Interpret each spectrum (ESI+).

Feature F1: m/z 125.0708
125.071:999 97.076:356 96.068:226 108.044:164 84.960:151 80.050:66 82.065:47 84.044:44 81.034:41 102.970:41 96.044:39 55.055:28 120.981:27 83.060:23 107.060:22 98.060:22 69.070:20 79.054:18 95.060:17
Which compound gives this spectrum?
C6H9N2O+; most likely C6H8N2O as [M+H]+. No structure assigned. Retention time: 3.1 min.
Annotated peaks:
  55.055 C4H7+ (C2H2N2O lost)
  69.070 C5H9+ (CN2O lost)
  80.050 C5H6N+ (CH3NO lost)
  81.034 C5H5O+ (CH4N2 lost)
  82.065 C5H8N+ (HNCO lost)
  83.060 C4H7N2+ (C2H2O lost)
  84.044 C4H6NO+ (C2H3N lost)
  95.060 C5H7N2+ (CH2O lost)
  96.044 C5H6NO+ (CH3N lost)
  97.076 C5H9N2+ (CO lost)
  98.060 C5H8NO+ (HCN lost)
  107.060 C6H7N2+ (H2O lost)
  108.044 C6H6NO+ (NH3 lost)
  125.071 C6H9N2O+ (precursor)

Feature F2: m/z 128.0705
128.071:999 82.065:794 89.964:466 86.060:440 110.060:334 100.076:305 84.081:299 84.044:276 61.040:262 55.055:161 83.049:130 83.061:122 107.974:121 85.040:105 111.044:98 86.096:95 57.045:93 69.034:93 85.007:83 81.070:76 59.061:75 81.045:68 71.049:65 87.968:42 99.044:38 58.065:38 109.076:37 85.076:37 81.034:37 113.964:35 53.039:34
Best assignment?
The ion is C6H10NO2+. Retention time: 5.4 min.
Annotated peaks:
  53.039 C4H5+ (C2H5NO2 lost)
  55.055 C4H7+ (C2H3NO2 lost)
  58.065 C3H8N+ (C3H2O2 lost)
  69.034 C4H5O+ (C2H5NO lost)
  71.049 C4H7O+ (C2H3NO lost)
  81.034 C5H5O+ (CH5NO lost)
  82.065 C5H8N+ (CH2O2 lost)
  83.049 C5H7O+ (CH3NO lost)
  84.044 C4H6NO+ (C2H4O lost)
  84.081 C5H10N+ (CO2 lost)
  86.060 C4H8NO+ (C2H2O lost)
  99.044 C5H7O2+ (CH3N lost)
  100.076 C5H10NO+ (CO lost)
  110.060 C6H8NO+ (H2O lost)
  111.044 C6H7O2+ (NH3 lost)
  128.071 C6H10NO2+ (precursor)

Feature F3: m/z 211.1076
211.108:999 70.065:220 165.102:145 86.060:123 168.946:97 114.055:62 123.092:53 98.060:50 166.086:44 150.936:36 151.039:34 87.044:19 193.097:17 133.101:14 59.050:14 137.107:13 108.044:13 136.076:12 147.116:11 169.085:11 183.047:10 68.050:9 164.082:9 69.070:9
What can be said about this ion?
The ion is C10H15N2O3+. Likely class: Carboxylic acids and derivatives. Retention time: 2.0 min.
Annotated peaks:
  59.050 C3H7O+
  68.050 C4H6N+
  69.070 C5H9+
  70.065 C4H8N+
  86.060 C4H8NO+
  87.044 C4H7O2+
  98.060 C5H8NO+
  108.044 C6H6NO+
  114.055 C5H8NO2+ (C5H7NO lost)
  123.092 C7H11N2+ (C3H4O3 lost)
  136.076 C8H10NO+ (C2H5NO2 lost)
  137.107 C8H13N2+ (C2H2O3 lost)
  151.039 C8H7O3+ (C2H8N2 lost)
  165.102 C9H13N2O+ (CH2O2 lost)
  166.086 C9H12NO2+ (CH3NO lost)
  169.085 C9H13O3+ (CH2N2 lost)
  193.097 C10H13N2O2+ (H2O lost)
  211.108 C10H15N2O3+ (precursor)

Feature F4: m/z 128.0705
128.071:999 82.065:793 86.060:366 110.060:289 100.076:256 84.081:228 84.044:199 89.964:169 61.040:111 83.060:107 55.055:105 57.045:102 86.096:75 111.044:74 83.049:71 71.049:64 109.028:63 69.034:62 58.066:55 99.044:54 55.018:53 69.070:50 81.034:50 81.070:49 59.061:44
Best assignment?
The ion is C6H10NO2+. Retention time: 4.3 min.
Annotated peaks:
  55.018 C3H3O+ (C3H7NO lost)
  55.055 C4H7+ (C2H3NO2 lost)
  58.066 C3H8N+ (C3H2O2 lost)
  69.034 C4H5O+ (C2H5NO lost)
  69.070 C5H9+ (CHNO2 lost)
  71.049 C4H7O+ (C2H3NO lost)
  81.034 C5H5O+ (CH5NO lost)
  82.065 C5H8N+ (CH2O2 lost)
  83.049 C5H7O+ (CH3NO lost)
  84.044 C4H6NO+ (C2H4O lost)
  84.081 C5H10N+ (CO2 lost)
  86.060 C4H8NO+ (C2H2O lost)
  99.044 C5H7O2+ (CH3N lost)
  100.076 C5H10NO+ (CO lost)
  110.060 C6H8NO+ (H2O lost)
  111.044 C6H7O2+ (NH3 lost)
  128.071 C6H10NO2+ (precursor)

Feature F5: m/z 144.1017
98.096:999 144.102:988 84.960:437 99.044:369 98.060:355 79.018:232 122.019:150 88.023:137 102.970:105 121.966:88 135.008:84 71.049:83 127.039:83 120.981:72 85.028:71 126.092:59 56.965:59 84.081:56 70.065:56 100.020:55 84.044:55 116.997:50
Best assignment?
The ion is C7H14NO2+. Retention time: 3.8 min.
Annotated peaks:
  70.065 C4H8N+ (C3H6O2 lost)
  71.049 C4H7O+ (C3H7NO lost)
  79.018 C5H3O+ (C2H11NO lost)
  84.044 C4H6NO+ (C3H8O lost)
  84.081 C5H10N+ (C2H4O2 lost)
  85.028 C4H5O2+ (C3H9N lost)
  98.060 C5H8NO+ (C2H6O lost)
  98.096 C6H12N+ (CH2O2 lost)
  99.044 C5H7O2+ (C2H7N lost)
  126.092 C7H12NO+ (H2O lost)
  144.102 C7H14NO2+ (precursor)

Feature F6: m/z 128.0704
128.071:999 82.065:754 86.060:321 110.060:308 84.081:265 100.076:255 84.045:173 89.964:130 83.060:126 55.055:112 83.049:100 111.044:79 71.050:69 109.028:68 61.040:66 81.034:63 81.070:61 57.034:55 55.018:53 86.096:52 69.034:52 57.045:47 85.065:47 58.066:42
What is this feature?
The ion is C6H10NO2+. Retention time: 3.7 min.
Annotated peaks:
  55.018 C3H3O+ (C3H7NO lost)
  55.055 C4H7+ (C2H3NO2 lost)
  57.034 C3H5O+ (C3H5NO lost)
  58.066 C3H8N+ (C3H2O2 lost)
  69.034 C4H5O+ (C2H5NO lost)
  71.050 C4H7O+ (C2H3NO lost)
  81.034 C5H5O+ (CH5NO lost)
  82.065 C5H8N+ (CH2O2 lost)
  83.049 C5H7O+ (CH3NO lost)
  84.045 C4H6NO+ (C2H4O lost)
  84.081 C5H10N+ (CO2 lost)
  85.065 C5H9O+ (HNCO lost)
  86.060 C4H8NO+ (C2H2O lost)
  100.076 C5H10NO+ (CO lost)
  110.060 C6H8NO+ (H2O lost)
  111.044 C6H7O2+ (NH3 lost)
  128.071 C6H10NO2+ (precursor)

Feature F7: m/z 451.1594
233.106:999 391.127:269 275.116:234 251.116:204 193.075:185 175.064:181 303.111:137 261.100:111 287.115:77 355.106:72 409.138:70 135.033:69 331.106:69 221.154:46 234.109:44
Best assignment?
No confident match or formula. Retention time: 3.0 min.

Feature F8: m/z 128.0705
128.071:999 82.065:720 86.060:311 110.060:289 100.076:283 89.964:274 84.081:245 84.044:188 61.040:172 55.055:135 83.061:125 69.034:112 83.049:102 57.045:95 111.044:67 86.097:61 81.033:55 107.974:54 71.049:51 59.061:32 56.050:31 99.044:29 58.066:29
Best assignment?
The ion is C6H10NO2+. Retention time: 4.9 min.
Annotated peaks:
  55.055 C4H7+ (C2H3NO2 lost)
  56.050 C3H6N+ (C3H4O2 lost)
  58.066 C3H8N+ (C3H2O2 lost)
  69.034 C4H5O+ (C2H5NO lost)
  71.049 C4H7O+ (C2H3NO lost)
  81.033 C5H5O+ (CH5NO lost)
  82.065 C5H8N+ (CH2O2 lost)
  83.049 C5H7O+ (CH3NO lost)
  84.044 C4H6NO+ (C2H4O lost)
  84.081 C5H10N+ (CO2 lost)
  86.060 C4H8NO+ (C2H2O lost)
  99.044 C5H7O2+ (CH3N lost)
  100.076 C5H10NO+ (CO lost)
  110.060 C6H8NO+ (H2O lost)
  111.044 C6H7O2+ (NH3 lost)
  128.071 C6H10NO2+ (precursor)

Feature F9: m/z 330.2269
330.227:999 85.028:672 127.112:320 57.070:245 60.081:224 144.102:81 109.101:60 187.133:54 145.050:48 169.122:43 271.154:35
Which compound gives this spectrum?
Fragments are those of a acylcarnitine. Mass fits CAR 10:1;O, C17H31NO5, as [M+H]+. Retention time: 4.0 min.
Annotated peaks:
  57.070 C4H9+
  60.081 C3H10N+
  85.028 C4H5O2+
  109.101 C8H13+
  127.112 C8H15O+
  144.102 C7H14NO2+
  145.050 C6H9O4+
  169.122 C10H17O2+
  187.133 C10H19O3+
  271.154 C14H23O5+ (C3H9N lost)
  330.227 C17H32NO5+ (precursor)

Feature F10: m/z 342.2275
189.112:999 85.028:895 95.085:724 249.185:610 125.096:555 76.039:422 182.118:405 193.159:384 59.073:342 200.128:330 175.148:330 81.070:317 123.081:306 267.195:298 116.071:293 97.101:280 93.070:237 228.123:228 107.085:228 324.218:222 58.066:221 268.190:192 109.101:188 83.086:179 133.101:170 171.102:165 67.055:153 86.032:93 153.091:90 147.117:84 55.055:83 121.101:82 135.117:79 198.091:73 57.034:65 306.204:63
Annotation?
[M+H]+ of CAR 11:2;O, C18H31NO5 (rule-based lipid annotation). Retention time: 4.7 min.
Annotated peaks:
  55.055 C4H7+
  57.034 C3H5O+
  58.066 C3H8N+
  67.055 C5H7+
  76.039 C2H6NO2+
  81.070 C6H9+
  83.086 C6H11+
  85.028 C4H5O2+
  93.070 C7H9+
  95.085 C7H11+
  97.101 C7H13+
  107.085 C8H11+
  109.101 C8H13+
  116.071 C5H10NO2+
  121.101 C9H13+
  123.081 C8H11O+
  125.096 C8H13O+
  133.101 C10H13+
  135.117 C10H15+
  147.117 C11H15+
  153.091 C9H13O2+
  171.102 C9H15O3+
  175.148 C13H19+
  182.118 C10H16NO2+
  189.112 C9H17O4+
  193.159 C13H21O+
  200.128 C10H18NO3+
  228.123 C11H18NO4+
  249.185 C16H25O2+ (C2H7NO3 lost)
  267.195 C16H27O3+ (C2H5NO2 lost)
  268.190 C15H26NO3+ (C3H6O2 lost)
  324.218 C18H30NO4+ (H2O lost)

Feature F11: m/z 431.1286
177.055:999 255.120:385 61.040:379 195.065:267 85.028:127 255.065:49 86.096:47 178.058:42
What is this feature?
Unassigned. Retention time: 2.4 min.

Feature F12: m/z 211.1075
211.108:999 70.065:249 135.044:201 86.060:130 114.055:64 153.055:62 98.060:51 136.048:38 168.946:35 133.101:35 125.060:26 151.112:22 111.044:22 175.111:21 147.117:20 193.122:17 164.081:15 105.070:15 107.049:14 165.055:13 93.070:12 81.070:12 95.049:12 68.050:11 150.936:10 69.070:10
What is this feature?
C10H15N2O3+; most likely C10H14N2O3 as [M+H]+. No structure assigned. Likely class: Carboxylic acids and derivatives. Retention time: 2.9 min.
Candidates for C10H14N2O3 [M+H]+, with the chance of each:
  Cyclic-Pro-hyp, O=C1C2CC(O)CN2C(=O)C2CCCN12: 0.35
  not listed: 0.65
Annotated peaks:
  68.050 C4H6N+
  69.070 C5H9+
  70.065 C4H8N+
  81.070 C6H9+
  86.060 C4H8NO+
  93.070 C7H9+
  95.049 C6H7O+
  98.060 C5H8NO+
  105.070 C8H9+
  107.049 C7H7O+
  111.044 C6H7O2+
  114.055 C5H8NO2+ (C5H7NO lost)
  125.060 C7H9O2+ (C3H6N2O lost)
  135.044 C8H7O2+ (C2H8N2O lost)
  153.055 C8H9O3+ (C2H6N2 lost)
  165.055 C9H9O3+ (CH6N2 lost)
  211.108 C10H15N2O3+ (precursor)

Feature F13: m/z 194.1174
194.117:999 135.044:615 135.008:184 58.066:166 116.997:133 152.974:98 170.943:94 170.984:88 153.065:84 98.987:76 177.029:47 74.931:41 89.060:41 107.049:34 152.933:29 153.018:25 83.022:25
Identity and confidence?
The ion is C11H16NO2+. Retention time: 5.0 min.
Annotated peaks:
  58.066 C3H8N+
  107.049 C7H7O+ (C4H9NO lost)
  135.044 C8H7O2+ (C3H9N lost)
  194.117 C11H16NO2+ (precursor)

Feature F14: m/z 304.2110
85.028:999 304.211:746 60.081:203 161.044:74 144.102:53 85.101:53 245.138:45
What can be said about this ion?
Lipid: CAR 8:0;O (C15H29NO5, [M+H]+). Retention time: 3.5 min.
Annotated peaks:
  60.081 C3H10N+
  85.028 C4H5O2+
  85.101 C6H13+
  144.102 C7H14NO2+
  161.044 C6H9O5+
  245.138 C12H21O5+ (C3H9N lost)
  304.211 C15H30NO5+ (precursor)

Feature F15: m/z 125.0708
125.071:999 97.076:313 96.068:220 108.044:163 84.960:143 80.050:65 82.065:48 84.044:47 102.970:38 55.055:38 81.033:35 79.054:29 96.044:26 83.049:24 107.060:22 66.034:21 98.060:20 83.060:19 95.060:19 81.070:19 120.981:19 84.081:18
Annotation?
C6H9N2O+; most likely C6H8N2O as [M+H]+. No structure assigned. Retention time: 2.6 min.
Annotated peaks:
  55.055 C4H7+ (C2H2N2O lost)
  66.034 C4H4N+ (C2H5NO lost)
  80.050 C5H6N+ (CH3NO lost)
  81.033 C5H5O+ (CH4N2 lost)
  82.065 C5H8N+ (HNCO lost)
  83.049 C5H7O+ (CH2N2 lost)
  83.060 C4H7N2+ (C2H2O lost)
  84.044 C4H6NO+ (C2H3N lost)
  95.060 C5H7N2+ (CH2O lost)
  96.044 C5H6NO+ (CH3N lost)
  97.076 C5H9N2+ (CO lost)
  98.060 C5H8NO+ (HCN lost)
  107.060 C6H7N2+ (H2O lost)
  108.044 C6H6NO+ (NH3 lost)
  125.071 C6H9N2O+ (precursor)

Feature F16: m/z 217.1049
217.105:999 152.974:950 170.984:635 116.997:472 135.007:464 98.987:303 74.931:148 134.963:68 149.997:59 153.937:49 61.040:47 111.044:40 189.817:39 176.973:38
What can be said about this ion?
Unknown. Retention time: 4.9 min.

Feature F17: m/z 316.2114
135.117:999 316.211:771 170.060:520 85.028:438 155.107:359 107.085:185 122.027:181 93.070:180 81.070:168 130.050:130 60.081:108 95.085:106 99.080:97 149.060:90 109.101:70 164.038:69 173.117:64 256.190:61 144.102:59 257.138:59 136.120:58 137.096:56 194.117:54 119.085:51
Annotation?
CAR 9:1;O, C16H29NO5, [M+H]+; acylcarnitine by its class-specific fragments. Retention time: 3.3 min.
Annotated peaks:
  60.081 C3H10N+
  81.070 C6H9+
  85.028 C4H5O2+
  93.070 C7H9+
  95.085 C7H11+
  99.080 C6H11O+
  107.085 C8H11+
  109.101 C8H13+
  119.085 C9H11+
  130.050 C5H8NO3+
  135.117 C10H15+
  137.096 C9H13O+
  144.102 C7H14NO2+
  149.060 C9H9O2+
  155.107 C9H15O2+
  173.117 C9H17O3+
  256.190 C14H26NO3+ (C2H4O2 lost)
  257.138 C13H21O5+ (C3H9N lost)
  316.211 C16H30NO5+ (precursor)

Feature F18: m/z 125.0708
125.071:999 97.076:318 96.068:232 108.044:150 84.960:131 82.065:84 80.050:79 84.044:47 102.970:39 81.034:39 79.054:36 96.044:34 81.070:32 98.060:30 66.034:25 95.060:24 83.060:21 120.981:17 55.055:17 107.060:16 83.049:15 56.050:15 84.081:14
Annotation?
C6H9N2O+; most likely C6H8N2O as [M+H]+. No structure assigned. Retention time: 2.0 min.
Annotated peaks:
  55.055 C4H7+ (C2H2N2O lost)
  56.050 C3H6N+ (C3H3NO lost)
  66.034 C4H4N+ (C2H5NO lost)
  80.050 C5H6N+ (CH3NO lost)
  81.034 C5H5O+ (CH4N2 lost)
  82.065 C5H8N+ (HNCO lost)
  83.049 C5H7O+ (CH2N2 lost)
  83.060 C4H7N2+ (C2H2O lost)
  84.044 C4H6NO+ (C2H3N lost)
  95.060 C5H7N2+ (CH2O lost)
  96.044 C5H6NO+ (CH3N lost)
  97.076 C5H9N2+ (CO lost)
  98.060 C5H8NO+ (HCN lost)
  107.060 C6H7N2+ (H2O lost)
  108.044 C6H6NO+ (NH3 lost)
  125.071 C6H9N2O+ (precursor)

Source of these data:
Source: Homo sapiens
Mass spectrometer: Q Exactive
Material: urine
Method: C18 RP-UHPLC, positive mode, Q Exactive
Project: IIN - Seed Urine Data
